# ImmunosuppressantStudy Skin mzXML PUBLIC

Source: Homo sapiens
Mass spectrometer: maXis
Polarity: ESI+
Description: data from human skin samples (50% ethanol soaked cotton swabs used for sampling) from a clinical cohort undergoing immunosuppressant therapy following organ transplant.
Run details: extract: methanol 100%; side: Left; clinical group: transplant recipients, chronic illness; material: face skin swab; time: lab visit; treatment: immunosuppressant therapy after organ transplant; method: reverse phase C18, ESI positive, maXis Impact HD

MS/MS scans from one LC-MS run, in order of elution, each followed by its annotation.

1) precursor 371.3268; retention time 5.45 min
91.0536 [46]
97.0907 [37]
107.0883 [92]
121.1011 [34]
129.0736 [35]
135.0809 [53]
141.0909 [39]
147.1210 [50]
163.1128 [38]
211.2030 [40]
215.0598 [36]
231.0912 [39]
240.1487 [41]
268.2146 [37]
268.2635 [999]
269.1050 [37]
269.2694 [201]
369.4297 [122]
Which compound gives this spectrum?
The ion is C21H43N2O3+.
Annotated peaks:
  m/z 91.0536 C7H7+
  m/z 135.0809 C9H11O+
  m/z 268.2635 C17H34NO+

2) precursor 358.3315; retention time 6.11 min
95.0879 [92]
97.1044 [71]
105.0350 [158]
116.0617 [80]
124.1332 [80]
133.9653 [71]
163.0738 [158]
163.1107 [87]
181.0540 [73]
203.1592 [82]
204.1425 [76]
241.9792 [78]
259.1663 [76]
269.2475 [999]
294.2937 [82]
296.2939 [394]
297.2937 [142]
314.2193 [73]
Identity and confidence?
The ion is C21H44NO3+.
Annotated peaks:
  m/z 269.2475 C17H33O2+

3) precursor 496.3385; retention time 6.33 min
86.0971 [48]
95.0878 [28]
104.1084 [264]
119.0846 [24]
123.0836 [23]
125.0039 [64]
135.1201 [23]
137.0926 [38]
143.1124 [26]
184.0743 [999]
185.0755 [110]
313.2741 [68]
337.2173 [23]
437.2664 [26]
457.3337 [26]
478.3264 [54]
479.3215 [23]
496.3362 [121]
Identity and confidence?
C24H51NO7P, [M]+: LPC 16:0 or an isomer (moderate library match).
Annotated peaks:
  m/z 86.0971 C5H12N+
  m/z 104.1084 C5H14NO+
  m/z 184.0743 C5H15NO4P+
  m/z 313.2741 C19H37O3+

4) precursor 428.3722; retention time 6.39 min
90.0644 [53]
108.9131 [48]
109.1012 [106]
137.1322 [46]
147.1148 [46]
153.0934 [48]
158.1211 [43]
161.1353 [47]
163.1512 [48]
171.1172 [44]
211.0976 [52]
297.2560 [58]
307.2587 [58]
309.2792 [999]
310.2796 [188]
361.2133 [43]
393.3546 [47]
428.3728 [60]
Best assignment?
The ion is C25H50NO4+.
Annotated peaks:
  m/z 109.1012 C8H13+
  m/z 137.1322 C10H17+
  m/z 171.1172 C13H15+
  m/z 309.2792 C20H37O2+
  m/z 428.3728 C25H50NO4+ (precursor)

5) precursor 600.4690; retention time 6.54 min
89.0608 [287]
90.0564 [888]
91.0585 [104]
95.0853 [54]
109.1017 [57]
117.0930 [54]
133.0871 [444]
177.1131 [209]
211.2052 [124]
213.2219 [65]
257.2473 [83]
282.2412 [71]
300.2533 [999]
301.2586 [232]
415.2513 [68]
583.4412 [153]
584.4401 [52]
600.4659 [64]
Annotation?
The ion is C30H66NO10+.
Annotated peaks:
  m/z 89.0608 C4H9O2+
  m/z 95.0853 C7H11+
  m/z 109.1017 C8H13+
  m/z 133.0871 C6H13O3+
  m/z 177.1131 C8H17O4+
  m/z 213.2219 C14H29O+
  m/z 257.2473 C16H33O2+
  m/z 300.2533 C17H34NO3+
  m/z 583.4412 C30H63O10+
  m/z 584.4401 C29H62NO10+
  m/z 600.4659 C30H66NO10+ (precursor)

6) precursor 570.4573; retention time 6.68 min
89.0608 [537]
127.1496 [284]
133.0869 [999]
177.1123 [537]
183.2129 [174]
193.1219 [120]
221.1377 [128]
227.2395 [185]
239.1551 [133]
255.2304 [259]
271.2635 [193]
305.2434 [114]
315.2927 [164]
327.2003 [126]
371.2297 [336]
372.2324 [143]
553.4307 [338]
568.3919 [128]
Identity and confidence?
C29H64NO9+; most likely C29H60O9 as [M+NH4]+. No structure assigned.
Candidates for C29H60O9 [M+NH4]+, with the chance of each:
  0.45 CCCCCCCCCCCCCOCCOCCOCCOCCOCCOCCOCCOCCO
  0.12 CC(C)CCCCCCCCCCOCCOCCOCCOCCOCCOCCOCCOCCO
  0.43 not listed
Annotated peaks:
  m/z 89.0608 C4H9O2+
  m/z 127.1496 C9H19+
  m/z 133.0869 C6H13O3+
  m/z 177.1123 C8H17O4+
  m/z 227.2395 C15H31O+
  m/z 271.2635 C17H35O2+
  m/z 371.2297 C16H35O9+
  m/z 553.4307 C29H61O9+

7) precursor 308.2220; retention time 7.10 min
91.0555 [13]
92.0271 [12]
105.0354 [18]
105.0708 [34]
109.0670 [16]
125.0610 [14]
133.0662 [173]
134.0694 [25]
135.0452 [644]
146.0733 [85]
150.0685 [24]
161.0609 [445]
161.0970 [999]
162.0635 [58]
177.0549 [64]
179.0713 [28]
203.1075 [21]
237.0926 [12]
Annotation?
The ion is C18H30NO3+.
Annotated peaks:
  m/z 133.0662 C9H9O+
  m/z 135.0452 C8H7O2+
  m/z 161.0609 C10H9O2+
  m/z 161.0970 C11H13O+

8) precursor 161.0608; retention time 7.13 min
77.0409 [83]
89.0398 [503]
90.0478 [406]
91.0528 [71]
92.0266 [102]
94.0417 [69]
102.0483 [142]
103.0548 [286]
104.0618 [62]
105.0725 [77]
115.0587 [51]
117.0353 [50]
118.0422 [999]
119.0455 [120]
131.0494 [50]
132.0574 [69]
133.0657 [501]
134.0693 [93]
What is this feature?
The ion is C10H9O2+. May be an in-source fragment of 7.
Annotated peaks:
  m/z 89.0398 C7H5+
  m/z 90.0478 C7H6+•
  m/z 92.0266 C6H4O+•
  m/z 103.0548 C8H7+
  m/z 118.0422 C8H6O+•
  m/z 131.0494 C9H7O+
  m/z 133.0657 C9H9O+

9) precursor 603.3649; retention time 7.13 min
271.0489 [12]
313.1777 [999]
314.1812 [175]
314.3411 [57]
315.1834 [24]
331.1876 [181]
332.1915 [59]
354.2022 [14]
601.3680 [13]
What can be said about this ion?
The ion is C36H52NaO6+.
Annotated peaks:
  m/z 313.1777 C18H26NaO3+
  m/z 331.1876 C18H28NaO4+

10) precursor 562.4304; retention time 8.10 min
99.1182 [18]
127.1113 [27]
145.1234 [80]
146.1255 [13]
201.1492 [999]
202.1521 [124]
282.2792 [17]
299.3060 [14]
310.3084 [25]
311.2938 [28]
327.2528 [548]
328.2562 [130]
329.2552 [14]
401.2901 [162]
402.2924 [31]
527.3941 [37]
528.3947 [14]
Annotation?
C30H60NO8+; most likely C30H56O8 as [M+NH4]+. No structure assigned.
Candidates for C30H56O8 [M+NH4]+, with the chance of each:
  0.13 CCCCC(CC)C(=O)OCC(O)COCC(COC(=O)C(CC)CCCC)OC(=O)C(CC)CCCC (in silico)
  0.07 CCCCC(CC)C(=O)OCC(COCC(CO)OC(=O)C(CC)CCCC)OC(=O)C(CC)CCCC (in silico)
  0.80 not listed
Annotated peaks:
  m/z 145.1234 C8H17O2+
  m/z 201.1492 C11H21O3+
  m/z 327.2528 C19H35O4+
  m/z 401.2901 C22H41O6+

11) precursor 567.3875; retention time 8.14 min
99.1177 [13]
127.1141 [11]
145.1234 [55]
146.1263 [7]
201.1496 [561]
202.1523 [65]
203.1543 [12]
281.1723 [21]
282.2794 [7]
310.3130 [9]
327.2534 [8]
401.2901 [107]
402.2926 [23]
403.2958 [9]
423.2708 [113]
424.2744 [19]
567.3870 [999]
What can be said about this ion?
C30H56NaO8+; most likely C30H56O8 as [M+Na]+. No structure assigned. This ion alone may not settle the call.
Annotated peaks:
  m/z 145.1234 C8H17O2+
  m/z 201.1496 C11H21O3+
  m/z 567.3870 C30H56NaO8+ (precursor)

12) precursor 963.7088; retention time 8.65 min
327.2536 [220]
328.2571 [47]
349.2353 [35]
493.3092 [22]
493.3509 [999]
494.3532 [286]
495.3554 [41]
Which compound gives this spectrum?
The ion is C54H100NaO12+.

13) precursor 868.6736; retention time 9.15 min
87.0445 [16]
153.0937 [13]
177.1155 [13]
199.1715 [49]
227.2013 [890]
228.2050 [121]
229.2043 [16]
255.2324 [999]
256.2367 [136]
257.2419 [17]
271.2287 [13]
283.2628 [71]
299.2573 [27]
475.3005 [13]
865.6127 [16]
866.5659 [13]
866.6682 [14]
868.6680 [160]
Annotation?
C46H94NO13+; most likely C46H90O13 as [M+NH4]+. No structure assigned. Class: Glycerolipids.
Candidates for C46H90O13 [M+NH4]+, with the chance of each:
  0.22 CCCCCCCCCCCCCC(=O)OCCOCCOCCOCCOCCOCCOCCOCCOCCOCCOC(=O)CCCCCCCCCCC (in silico)
  0.78 not listed
Annotated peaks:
  m/z 199.1715 C12H23O2+
  m/z 227.2013 C14H27O2+
  m/z 255.2324 C16H31O2+
  m/z 283.2628 C18H35O2+
  m/z 868.6680 C46H94NO13+ (precursor)

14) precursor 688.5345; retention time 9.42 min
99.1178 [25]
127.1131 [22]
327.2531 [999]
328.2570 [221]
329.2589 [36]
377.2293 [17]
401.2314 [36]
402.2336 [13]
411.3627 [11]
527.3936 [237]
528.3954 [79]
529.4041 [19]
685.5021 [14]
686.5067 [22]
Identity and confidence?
C38H74NO9+; most likely C38H70O9 as [M+NH4]+. No structure assigned.
Candidates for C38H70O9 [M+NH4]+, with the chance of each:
  0.20 CCCCCCCC(=O)OCC(COCC(COC(=O)CCCCCCC)OC(=O)CCCCCCC)OC(=O)CCCCCCC
  0.07 CCCCC(CC)C(=O)OCC(COCC(COC(=O)C(CC)CCCC)OC(=O)C(CC)CCCC)OC(=O)C(CC)CCCC (in silico)
  0.73 not listed
Annotated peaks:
  m/z 327.2531 C19H35O4+
  m/z 527.3936 C30H55O7+

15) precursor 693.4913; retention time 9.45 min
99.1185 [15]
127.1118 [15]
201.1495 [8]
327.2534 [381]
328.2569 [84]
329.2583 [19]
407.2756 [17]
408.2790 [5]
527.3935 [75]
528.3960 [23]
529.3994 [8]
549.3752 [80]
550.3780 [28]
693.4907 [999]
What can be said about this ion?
C38H70NaO9+; most likely C38H70O9 as [M+Na]+. No structure assigned.
Candidates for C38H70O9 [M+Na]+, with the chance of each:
  0.08 CCCCCCCC(=O)OCC(COCC(COC(=O)CCCCCCC)OC(=O)CCCCCCC)OC(=O)CCCCCCC
  0.05 CCCCC(CC)C(=O)OCC(COCC(COC(=O)C(CC)CCCC)OC(=O)C(CC)CCCC)OC(=O)C(CC)CCCC (in silico)
  0.87 not listed
Annotated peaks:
  m/z 549.3752 C30H54NaO7+
  m/z 693.4907 C38H70NaO9+ (precursor)
